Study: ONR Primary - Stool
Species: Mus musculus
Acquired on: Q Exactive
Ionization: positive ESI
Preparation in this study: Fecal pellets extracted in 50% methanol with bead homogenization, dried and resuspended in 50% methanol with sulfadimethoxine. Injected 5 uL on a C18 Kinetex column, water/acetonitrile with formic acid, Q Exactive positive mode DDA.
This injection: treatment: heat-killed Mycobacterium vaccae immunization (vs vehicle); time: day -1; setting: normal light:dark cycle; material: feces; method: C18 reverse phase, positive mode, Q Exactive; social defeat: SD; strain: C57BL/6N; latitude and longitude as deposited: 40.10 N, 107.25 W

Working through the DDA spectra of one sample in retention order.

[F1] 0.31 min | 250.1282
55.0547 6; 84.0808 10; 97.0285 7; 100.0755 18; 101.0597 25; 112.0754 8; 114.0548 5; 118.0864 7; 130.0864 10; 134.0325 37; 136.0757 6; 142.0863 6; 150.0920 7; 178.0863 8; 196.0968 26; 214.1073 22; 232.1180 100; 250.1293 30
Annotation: Likely formula C10H19NO6 ([M+H]+, ion C10H20NO6+).
Peak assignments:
  55.0547 C4H7+
  84.0808 C5H10N+
  97.0285 C5H5O2+
  100.0755 C5H10NO+
  101.0597 C5H9O2+
  112.0754 C6H10NO+
  114.0548 C5H8NO2+
  118.0864 C5H12NO2+
  130.0864 C6H12NO2+
  136.0757 C8H10NO+
  142.0863 C7H12NO2+
  150.0920 C9H12NO+
  178.0863 C10H12NO2+ loss of H8O4
  196.0968 C10H14NO3+ loss of 3 H2O
  214.1073 C10H16NO4+ loss of 2 H2O
  232.1180 C10H18NO5+ loss of H2O
  250.1293 precursor
Candidates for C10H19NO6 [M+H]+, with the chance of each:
  CC(C)C(NCC1(O)OCC(O)C1O)C(=O)O (in silico): 12%
  CC(C)C(NCC(=O)C(O)C(O)CO)C(=O)O: 8%
  something else: 80%

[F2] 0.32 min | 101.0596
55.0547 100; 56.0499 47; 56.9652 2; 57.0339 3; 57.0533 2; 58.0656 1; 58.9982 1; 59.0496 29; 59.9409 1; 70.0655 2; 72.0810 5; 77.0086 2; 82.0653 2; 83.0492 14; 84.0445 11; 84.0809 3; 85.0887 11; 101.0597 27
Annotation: Likely formula C5H8O2 ([M+H]+, ion C5H9O2+).
Peak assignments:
  55.0547 C4H7+ loss of CH2O2
  59.0496 C3H7O+ loss of C2H2O
  83.0492 C5H7O+ loss of H2O
  101.0597 precursor
Candidates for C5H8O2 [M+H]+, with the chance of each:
  5-valerolactone, O=C1CCCCO1: 25%
  4-pentenoic acid, C=CCCC(=O)O: 5%
  Gamma-Valerolactone, CC1CCC(=O)O1: 5%
  Glutaraldehyde, O=CCCCC=O: 3%
  something else: 62%

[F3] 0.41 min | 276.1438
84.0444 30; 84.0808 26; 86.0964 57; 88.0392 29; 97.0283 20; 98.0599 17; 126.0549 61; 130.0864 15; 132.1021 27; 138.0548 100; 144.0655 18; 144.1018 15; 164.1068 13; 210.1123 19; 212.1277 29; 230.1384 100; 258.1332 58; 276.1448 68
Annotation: Ion formula C12H22NO6+; adduct and structure open. Likely class: Carboxylic acids and derivatives.
Peak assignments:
  84.0444 C4H6NO+
  84.0808 C5H10N+
  86.0964 C5H12N+
  88.0392 C3H6NO2+
  97.0283 C5H5O2+
  98.0599 C5H8NO+
  126.0549 C6H8NO2+
  130.0864 C6H12NO2+
  132.1021 C6H14NO2+
  138.0548 C7H8NO2+
  144.0655 C6H10NO3+
  144.1018 C7H14NO2+
  164.1068 C10H14NO+
  210.1123 C11H16NO3+ loss of CH6O3
  212.1277 C11H18NO3+ loss of CH2O2 + H2O
  230.1384 C11H20NO4+ loss of CH2O2
  258.1332 C12H20NO5+ loss of H2O
  276.1448 precursor
Candidates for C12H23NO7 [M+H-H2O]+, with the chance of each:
  CC(C)CC(NC(C=O)C(O)C(O)C(O)CO)C(=O)O: 25%
  CC(C)CC(NCC(=O)C(O)C(O)C(O)CO)C(=O)O: 6%
  something else: 69%

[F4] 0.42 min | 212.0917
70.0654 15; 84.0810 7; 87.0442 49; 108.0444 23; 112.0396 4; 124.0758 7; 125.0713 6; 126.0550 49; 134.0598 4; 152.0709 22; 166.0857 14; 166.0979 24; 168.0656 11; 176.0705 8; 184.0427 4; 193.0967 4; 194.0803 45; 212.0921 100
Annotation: Likely formula C10H13NO4 ([M+H]+, ion C10H14NO4+).
Peak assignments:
  70.0654 C4H8N+
  84.0810 C5H10N+
  87.0442 C4H7O2+
  108.0444 C6H6NO+
  112.0396 C5H6NO2+
  124.0758 C7H10NO+ loss of C3H4O3
  126.0550 C6H8NO2+ loss of C4H6O2
  134.0598 C8H8NO+ loss of C2H6O3
  152.0709 C8H10NO2+ loss of C2H4O2
  166.0857 C9H12NO2+ loss of CH2O2
  168.0656 C8H10NO3+ loss of C2H4O
  176.0705 C10H10NO2+ loss of 2 H2O
  194.0803 C10H12NO3+ loss of H2O
  212.0921 precursor
Candidates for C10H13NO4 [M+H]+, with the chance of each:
  4-[2-formyl-5-(hydroxymethyl)pyrrol-1-yl]butanoic acid, O=Cc1ccc(CO)n1CCCC(=O)O: 14%
  something else: 86%

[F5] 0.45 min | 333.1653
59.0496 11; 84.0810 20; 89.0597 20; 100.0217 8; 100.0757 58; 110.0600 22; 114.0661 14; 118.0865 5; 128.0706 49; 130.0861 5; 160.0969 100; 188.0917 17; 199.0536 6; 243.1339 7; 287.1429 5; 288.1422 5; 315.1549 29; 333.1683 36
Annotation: Likely formula C14H24N2O7 ([M+H]+, ion C14H25N2O7+). Likely class: Carboxylic acids and derivatives.
Peak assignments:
  59.0496 C3H7O+
  84.0810 C5H10N+
  89.0597 C4H9O2+
  100.0757 C5H10NO+
  110.0600 C6H8NO+
  118.0865 C5H12NO2+
  128.0706 C6H10NO2+
  130.0861 C6H12NO2+
  160.0969 C7H14NO3+
  188.0917 C8H14NO4+
  243.1339 C11H19N2O4+ loss of C3H6O3
  315.1549 C14H23N2O6+ loss of H2O
  333.1683 precursor

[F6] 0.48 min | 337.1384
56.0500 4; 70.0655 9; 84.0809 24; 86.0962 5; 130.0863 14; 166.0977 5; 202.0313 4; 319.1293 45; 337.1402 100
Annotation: Ion C16H21N2O6+; neutral C16H20N2O6, RDBE 8; structure open.
Peak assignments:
  56.0500 C3H6N+
  70.0655 C4H8N+
  84.0809 C5H10N+
  86.0962 C5H12N+
  130.0863 C6H12NO2+
  319.1293 C16H19N2O5+ loss of H2O
  337.1402 precursor

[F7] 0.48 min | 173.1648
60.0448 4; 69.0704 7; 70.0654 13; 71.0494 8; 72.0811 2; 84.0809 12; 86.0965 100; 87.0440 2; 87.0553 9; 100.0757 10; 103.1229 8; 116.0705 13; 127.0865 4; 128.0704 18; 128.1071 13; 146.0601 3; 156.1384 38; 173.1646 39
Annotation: Likely formula C9H20N2O ([M+H]+, ion C9H21N2O+).
Peak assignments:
  69.0704 C5H9+
  70.0654 C4H8N+
  71.0494 C4H7O+
  84.0809 C5H10N+ loss of C4H11NO
  86.0965 C5H12N+ loss of C4H9NO
  87.0553 C3H7N2O+ loss of C6H14
  100.0757 C5H10NO+ loss of C4H11N
  103.1229 C5H15N2+ loss of C4H6O
  128.1071 C7H14NO+ loss of C2H7N
  156.1384 C9H18NO+ loss of NH3
  173.1646 precursor

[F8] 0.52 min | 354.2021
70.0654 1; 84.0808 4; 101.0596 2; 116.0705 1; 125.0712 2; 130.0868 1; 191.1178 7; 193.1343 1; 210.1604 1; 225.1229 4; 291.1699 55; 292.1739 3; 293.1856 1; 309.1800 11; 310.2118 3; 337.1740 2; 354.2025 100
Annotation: Tentative composition C17H28N3O5+.
Peak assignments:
  84.0808 C5H10N+
  101.0596 C5H9O2+
  191.1178 C11H15N2O+
  225.1229 C11H17N2O3+
  291.1699 C16H23N2O3+ loss of CH5NO2
  309.1800 C16H25N2O4+ loss of CH3NO
  310.2118 C16H28N3O3+ loss of CO2
  354.2025 precursor

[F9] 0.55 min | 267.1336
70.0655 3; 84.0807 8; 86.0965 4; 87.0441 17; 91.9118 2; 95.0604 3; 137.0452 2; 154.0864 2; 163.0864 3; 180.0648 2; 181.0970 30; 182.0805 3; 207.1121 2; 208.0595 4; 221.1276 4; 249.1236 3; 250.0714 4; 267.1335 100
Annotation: Tentative composition C13H19N2O4+.
Peak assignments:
  70.0655 C4H8N+
  84.0807 C5H10N+
  86.0965 C5H12N+
  87.0441 C4H7O2+
  95.0604 C5H7N2+
  154.0864 C8H12NO2+
  163.0864 C9H11N2O+
  180.0648 C9H10NO3+ loss of C4H9NO
  181.0970 C9H13N2O2+ loss of C4H6O2
  182.0805 C9H12NO3+ loss of C4H7NO
  207.1121 C11H15N2O2+ loss of C2H4O2
  221.1276 C12H17N2O2+ loss of CH2O2
  249.1236 C13H17N2O3+ loss of H2O
  267.1335 precursor

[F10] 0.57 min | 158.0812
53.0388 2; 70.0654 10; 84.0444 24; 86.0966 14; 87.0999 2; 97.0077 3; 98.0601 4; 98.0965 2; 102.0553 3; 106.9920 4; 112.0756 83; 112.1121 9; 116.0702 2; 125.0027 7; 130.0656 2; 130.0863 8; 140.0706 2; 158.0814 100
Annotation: Ion formula C7H12NO3+; adduct and structure open. Likely class: Carboxylic acids and derivatives.
Peak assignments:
  70.0654 C4H8N+ loss of C3H4O3
  84.0444 C4H6NO+ loss of C3H6O2
  86.0966 C5H12N+ loss of C2O3
  98.0601 C5H8NO+ loss of C2H4O2
  112.0756 C6H10NO+ loss of CH2O2
  130.0863 C6H12NO2+ loss of CO
  158.0814 precursor
Candidates, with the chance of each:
  2-(ethylamino)pentanedioic acid, CCNC(CCC(=O)O)C(=O)O as [M+H-H2O]+: 10%
  1-ethyl-5-oxopyrrolidine-2-carboxylic acid, CCN1C(=O)CCC1C(=O)O as [M+H]+: 6%
  something else: 84%

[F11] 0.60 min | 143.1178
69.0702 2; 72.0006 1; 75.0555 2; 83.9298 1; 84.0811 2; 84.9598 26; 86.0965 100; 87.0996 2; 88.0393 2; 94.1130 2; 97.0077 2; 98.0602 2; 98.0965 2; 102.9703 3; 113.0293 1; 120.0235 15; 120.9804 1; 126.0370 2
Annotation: Ion formula C7H15N2O+; adduct and structure open. Likely class: Carboxylic acids and derivatives.
Peak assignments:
  86.0965 C5H12N+ loss of C2H3NO

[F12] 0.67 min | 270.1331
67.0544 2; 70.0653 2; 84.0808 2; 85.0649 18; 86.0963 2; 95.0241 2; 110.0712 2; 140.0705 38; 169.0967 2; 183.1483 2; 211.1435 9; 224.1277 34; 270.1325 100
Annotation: Tentative composition C13H20NO5+.
Peak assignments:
  67.0544 C5H7+
  70.0653 C4H8N+
  84.0808 C5H10N+
  85.0649 C5H9O+
  86.0963 C5H12N+
  140.0705 C7H10NO2+
  224.1277 C12H18NO3+ loss of CH2O2
  270.1325 precursor

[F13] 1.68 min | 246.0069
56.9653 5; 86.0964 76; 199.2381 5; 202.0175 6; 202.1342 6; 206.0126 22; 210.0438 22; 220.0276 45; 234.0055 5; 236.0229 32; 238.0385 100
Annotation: Unknown.

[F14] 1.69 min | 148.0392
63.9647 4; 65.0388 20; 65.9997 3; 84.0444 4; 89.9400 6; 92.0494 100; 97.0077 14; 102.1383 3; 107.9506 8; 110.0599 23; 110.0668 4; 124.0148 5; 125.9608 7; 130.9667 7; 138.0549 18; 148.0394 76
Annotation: Ion formula C8H6NO2+; adduct and structure open.
Peak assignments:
  65.0388 C5H5+ loss of C3HNO2
  92.0494 C6H6N+ loss of C2O2
  148.0394 precursor

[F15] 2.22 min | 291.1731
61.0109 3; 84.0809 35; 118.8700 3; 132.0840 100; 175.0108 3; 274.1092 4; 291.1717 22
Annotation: Likely formula C13H26N2O3S ([M+H]+, ion C13H27N2O3S+). Likely class: Carboxylic acids and derivatives.
Peak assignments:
  84.0809 C5H10N+
  132.0840 C6H14NS+
  291.1717 precursor

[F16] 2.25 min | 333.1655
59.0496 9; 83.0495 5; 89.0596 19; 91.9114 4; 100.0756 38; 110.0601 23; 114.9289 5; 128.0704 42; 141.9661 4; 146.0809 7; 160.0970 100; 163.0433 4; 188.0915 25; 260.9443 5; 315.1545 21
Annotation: Likely formula C14H24N2O7 ([M+H]+, ion C14H25N2O7+). Likely class: Carboxylic acids and derivatives.
Peak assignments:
  59.0496 C3H7O+
  83.0495 C5H7O+
  89.0596 C4H9O2+
  100.0756 C5H10NO+
  110.0601 C6H8NO+
  128.0704 C6H10NO2+
  146.0809 C6H12NO3+
  160.0970 C7H14NO3+
  188.0915 C8H14NO4+
  315.1545 C14H23N2O6+ loss of H2O

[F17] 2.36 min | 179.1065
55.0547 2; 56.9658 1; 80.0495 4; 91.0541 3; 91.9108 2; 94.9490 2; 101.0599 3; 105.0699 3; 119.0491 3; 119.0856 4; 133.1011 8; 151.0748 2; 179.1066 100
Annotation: Likely formula C11H14O2 ([M+H]+, ion C11H15O2+).
Peak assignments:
  55.0547 C4H7+
  91.0541 C7H7+ loss of C4H8O2
  101.0599 C5H9O2+ loss of C6H6
  105.0699 C8H9+ loss of C3H6O2
  119.0491 C8H7O+ loss of C3H8O
  119.0856 C9H11+ loss of C2H4O2
  133.1011 C10H13+ loss of CH2O2
  151.0748 C9H11O2+ loss of C2H4
  179.1066 precursor

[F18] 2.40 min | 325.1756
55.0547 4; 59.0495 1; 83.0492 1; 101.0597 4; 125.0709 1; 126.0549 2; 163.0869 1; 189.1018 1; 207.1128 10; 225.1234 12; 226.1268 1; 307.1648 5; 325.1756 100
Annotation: Tentative composition C16H25N2O5+.
Peak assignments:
  55.0547 C4H7+
  59.0495 C3H7O+
  83.0492 C5H7O+
  101.0597 C5H9O2+
  125.0709 C6H9N2O+
  126.0549 C6H8NO2+
  163.0869 C9H11N2O+
  189.1018 C11H13N2O+
  207.1128 C11H15N2O2+
  225.1234 C11H17N2O3+
  307.1648 C16H23N2O4+ loss of H2O
  325.1756 precursor

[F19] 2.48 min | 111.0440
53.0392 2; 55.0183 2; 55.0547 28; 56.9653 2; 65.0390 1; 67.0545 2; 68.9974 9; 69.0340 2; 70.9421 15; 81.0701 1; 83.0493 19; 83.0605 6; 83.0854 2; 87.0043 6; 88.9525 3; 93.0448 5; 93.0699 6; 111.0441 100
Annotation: Ion formula C6H7O2+; adduct and structure open.
Peak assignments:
  53.0392 C4H5+ loss of C2H2O2
  55.0183 C3H3O+ loss of C3H4O
  55.0547 C4H7+ loss of C2O2
  65.0390 C5H5+ loss of CH2O2
  67.0545 C5H7+ loss of CO2
  68.9974 C3HO2+ loss of C3H6
  69.0340 C4H5O+ loss of C2H2O
  83.0493 C5H7O+ loss of CO
  111.0441 precursor

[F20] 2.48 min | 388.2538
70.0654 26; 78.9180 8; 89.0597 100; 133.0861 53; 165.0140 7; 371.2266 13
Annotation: Ion formula C16H38NO9+; adduct and structure open. Likely class: Organooxygen compounds.
Peak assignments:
  89.0597 C4H9O2+
  133.0861 C6H13O3+
  371.2266 C16H35O9+ loss of NH3

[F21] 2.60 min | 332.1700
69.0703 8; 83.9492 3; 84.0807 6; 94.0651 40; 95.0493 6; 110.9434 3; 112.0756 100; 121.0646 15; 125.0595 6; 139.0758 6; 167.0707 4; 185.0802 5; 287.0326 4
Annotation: Tentative composition C15H26NO7+.
Peak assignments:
  69.0703 C5H9+
  84.0807 C5H10N+
  94.0651 C6H8N+
  95.0493 C6H7O+
  112.0756 C6H10NO+
  121.0646 C8H9O+
  125.0595 C7H9O2+
  139.0758 C8H11O2+
  167.0707 C9H11O3+
  185.0802 C9H13O4+

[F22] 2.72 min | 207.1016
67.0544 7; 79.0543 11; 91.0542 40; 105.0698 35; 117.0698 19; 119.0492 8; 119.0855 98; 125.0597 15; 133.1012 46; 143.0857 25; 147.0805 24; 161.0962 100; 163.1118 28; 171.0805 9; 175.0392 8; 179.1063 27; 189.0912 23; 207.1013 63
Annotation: Ion formula C12H15O3+; adduct and structure open.
Peak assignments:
  67.0544 C5H7+
  79.0543 C6H7+
  91.0542 C7H7+
  105.0698 C8H9+
  117.0698 C9H9+ loss of C3H6O3
  119.0492 C8H7O+ loss of C4H8O2
  119.0855 C9H11+ loss of C3H4O3
  125.0597 C7H9O2+ loss of C5H6O
  133.1012 C10H13+ loss of C2H2O3
  143.0857 C11H11+ loss of CH2O2 + H2O
  147.0805 C10H11O+ loss of C2H4O2
  161.0962 C11H13O+ loss of CH2O2
  163.1118 C11H15O+ loss of CO2
  171.0805 C12H11O+ loss of 2 H2O
  179.1063 C11H15O2+ loss of CO
  189.0912 C12H13O2+ loss of H2O
  207.1013 precursor

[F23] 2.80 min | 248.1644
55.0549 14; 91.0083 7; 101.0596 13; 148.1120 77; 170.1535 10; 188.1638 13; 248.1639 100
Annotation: Ion formula C15H22NO2+; adduct and structure open.
Peak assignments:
  55.0549 C4H7+
  101.0596 C5H9O2+
  148.1120 C10H14N+
  248.1639 precursor

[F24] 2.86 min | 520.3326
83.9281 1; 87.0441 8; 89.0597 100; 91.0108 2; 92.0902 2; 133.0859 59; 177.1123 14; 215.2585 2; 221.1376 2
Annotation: undecaethylene glycol, C22H46O12, [M+NH4]+, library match (level 2). SMILES OCCOCCOCCOCCOCCOCCOCCOCCOCCOCCOCCO.
Peak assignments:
  87.0441 C4H7O2+
  89.0597 C4H9O2+ (piece *CCOCCO)
  133.0859 C6H13O3+ (piece *CCOCCOCCO)
  177.1123 C8H17O4+ (piece *CCOCCOCCOCCO)
  221.1376 C10H21O5+ (piece *CCOCCOCCOCCOCCO)

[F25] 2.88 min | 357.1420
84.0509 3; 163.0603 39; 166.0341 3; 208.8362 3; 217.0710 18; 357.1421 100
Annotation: Ion formula C17H22N2NaO5+; adduct and structure open. This ion alone may not settle the call.
Peak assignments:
  163.0603 C6H11O5+
  217.0710 C10H12NNaO3+•
  357.1421 precursor

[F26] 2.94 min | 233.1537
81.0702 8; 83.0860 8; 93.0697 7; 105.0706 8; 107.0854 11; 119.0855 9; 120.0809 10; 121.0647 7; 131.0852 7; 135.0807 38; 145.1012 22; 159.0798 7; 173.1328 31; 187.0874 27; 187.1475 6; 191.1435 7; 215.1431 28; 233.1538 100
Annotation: Level 4: C15H21O2+.
Peak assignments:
  81.0702 C6H9+
  83.0860 C6H11+
  93.0697 C7H9+
  105.0706 C8H9+
  107.0854 C8H11+
  119.0855 C9H11+
  121.0647 C8H9O+
  131.0852 C10H11+
  135.0807 C9H11O+ loss of C6H10O
  145.1012 C11H13+ loss of C4H8O2
  159.0798 C11H11O+ loss of C4H10O
  173.1328 C13H17+ loss of C2H4O2
  187.1475 C14H19+ loss of CH2O2
  191.1435 C13H19O+ loss of C2H2O
  215.1431 C15H19O+ loss of H2O
  233.1538 precursor

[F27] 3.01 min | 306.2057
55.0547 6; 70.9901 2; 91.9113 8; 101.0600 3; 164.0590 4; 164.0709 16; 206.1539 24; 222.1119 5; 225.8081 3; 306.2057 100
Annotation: Ion formula C18H28NO3+; adduct and structure open.
Peak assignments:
  55.0547 C4H7+
  101.0600 C5H9O2+
  164.0709 C9H10NO2+
  206.1539 C13H20NO+
  222.1119 C12H16NO3+ loss of C6H12
  306.2057 precursor

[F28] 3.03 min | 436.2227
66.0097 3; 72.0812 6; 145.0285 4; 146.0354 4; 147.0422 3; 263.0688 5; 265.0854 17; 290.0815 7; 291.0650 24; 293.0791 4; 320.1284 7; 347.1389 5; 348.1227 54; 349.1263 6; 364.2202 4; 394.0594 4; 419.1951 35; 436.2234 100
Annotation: Likely formula C25H29N3O4 ([M+H]+, ion C25H30N3O4+).
Peak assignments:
  72.0812 C4H10N+
  145.0285 C9H5O2+
  146.0354 C7H4N3O+
  265.0854 C17H13O3+
  290.0815 C18H12NO3+
  291.0650 C18H11O4+
  320.1284 C20H18NO3+
  347.1389 C21H19N2O3+ loss of C4H11NO
  348.1227 C21H18NO4+ loss of C4H12N2
  436.2234 precursor
Candidates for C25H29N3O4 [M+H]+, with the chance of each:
  Cadabicine, O=C1C=Cc2ccc(O)c(c2)Oc2ccc(cc2)C=CC(=O)NCCCNCCCCN1: 28%
  O=C1C=Cc2ccc(cc2)Oc2cc(ccc2O)C=CC(=O)NCCCNCCCCN1 (in silico): 8%
  something else: 64%

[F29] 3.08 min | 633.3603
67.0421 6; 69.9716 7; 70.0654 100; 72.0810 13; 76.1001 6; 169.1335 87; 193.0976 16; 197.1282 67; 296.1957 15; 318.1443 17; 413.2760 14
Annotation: Likely formula C31H48N6O8 ([M+H]+, ion C31H49N6O8+). Likely class: Polypeptides.
Peak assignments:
  70.0654 C4H8N+
  72.0810 C4H10N+
  169.1335 C9H17N2O+
  193.0976 C10H13N2O2+
  197.1282 C10H17N2O2+
  296.1957 C13H24N6O2+•
  318.1443 C16H20N3O4+
  413.2760 C20H37N4O5+
Candidates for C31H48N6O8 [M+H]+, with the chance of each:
  CC(C)C(NC(=O)C(NC(=O)C(NC(=O)C1CCCN1C(=O)C(Cc1ccc(O)cc1)NC(=O)CN)C(C)C)C(C)C)C(=O)O (in silico): 22%
  something else: 78%
